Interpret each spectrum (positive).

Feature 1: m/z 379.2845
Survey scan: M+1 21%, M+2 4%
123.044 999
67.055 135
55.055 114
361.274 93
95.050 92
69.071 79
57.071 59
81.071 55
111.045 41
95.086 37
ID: The ion is C23H39O4+. Elutes at 506 s. CE 60.
Peak assignments: 123.044 = C7H7O2+ | 111.045 = C6H7O2+ | 95.050 = C6H7O+ | 81.071 = C6H9+ | 69.071 = C5H9+ | 67.055 = C5H7+ | 57.071 = C4H9+ | 55.055 = C4H7+

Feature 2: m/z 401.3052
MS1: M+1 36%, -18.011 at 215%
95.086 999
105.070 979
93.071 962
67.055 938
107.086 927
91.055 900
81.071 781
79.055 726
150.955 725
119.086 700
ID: The ion is C26H41O3+. Elutes at 506 s. CE 60.
Peak assignments: 119.086 = C9H11+ | 107.086 = C8H11+ | 105.070 = C8H9+ | 95.086 = C7H11+ | 93.071 = C7H9+ | 91.055 = C7H7+ | 81.071 = C6H9+ | 79.055 = C6H7+ | 67.055 = C5H7+

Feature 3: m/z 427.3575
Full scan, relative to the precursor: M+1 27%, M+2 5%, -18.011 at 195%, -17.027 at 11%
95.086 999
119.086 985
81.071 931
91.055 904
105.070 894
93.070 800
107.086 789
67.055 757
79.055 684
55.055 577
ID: The ion is C29H47O2+. Class: Prenol lipids. Elutes at 493 s. CE 60.
Peak assignments: 119.086 = C9H11+ | 107.086 = C8H11+ | 105.070 = C8H9+ | 95.086 = C7H11+ | 93.070 = C7H9+ | 91.055 = C7H7+ | 81.071 = C6H9+ | 79.055 = C6H7+ | 67.055 = C5H7+ | 55.055 = C4H7+

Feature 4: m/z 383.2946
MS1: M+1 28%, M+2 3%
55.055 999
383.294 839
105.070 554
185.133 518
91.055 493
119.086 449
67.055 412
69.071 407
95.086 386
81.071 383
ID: The ion is C26H39O2+. Class: Steroids and steroid derivatives. Elutes at 502 s. CE 60.
Possible structures (probability): CC(CCC(=O)O)C1CC=C2C3=C(CCC21C)C1(C)CCC(O)C(C)(C)C1CC3 as [M+H-H2O]+ (26%) | CC=C1C(O)C2C(CCC3(C)C(C(C)CCC(=O)O)CCC23)C2(C)CCC(O)CC12 as [M+H-2H2O]+ (4%) | none of these (70%)
Peak assignments: 383.294 = C26H39O2+ precursor | 185.133 = C14H17+ loss of C12H22O2 | 119.086 = C9H11+ | 105.070 = C8H9+ | 95.086 = C7H11+ | 91.055 = C7H7+ | 81.071 = C6H9+ | 69.071 = C5H9+ | 67.055 = C5H7+ | 55.055 = C4H7+

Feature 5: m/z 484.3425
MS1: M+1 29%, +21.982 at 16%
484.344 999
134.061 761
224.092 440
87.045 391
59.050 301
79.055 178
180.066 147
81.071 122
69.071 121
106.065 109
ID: Ion formula probably C30H46NO4+. Elutes at 495 s. CE 60.
Peak assignments: 484.344 = C30H46NO4+ precursor | 224.092 = C11H14NO4+ | 180.066 = C9H10NO3+ | 134.061 = C8H8NO+ | 106.065 = C7H8N+ | 87.045 = C4H7O2+ | 81.071 = C6H9+ | 79.055 = C6H7+ | 69.071 = C5H9+ | 59.050 = C3H7O+

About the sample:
Source: Rattus norvegicus
Instrument: Thermo Q Exactive Orbitrap
This injection: treatment: normal saline (control); health: healthy control; material: feces; sample source: normal saline; duration: 2 weeks; chromatography: Reversed phase; ACQUITY UPLC HSS T3 (100 x 2.1mm, 1.8um)
Data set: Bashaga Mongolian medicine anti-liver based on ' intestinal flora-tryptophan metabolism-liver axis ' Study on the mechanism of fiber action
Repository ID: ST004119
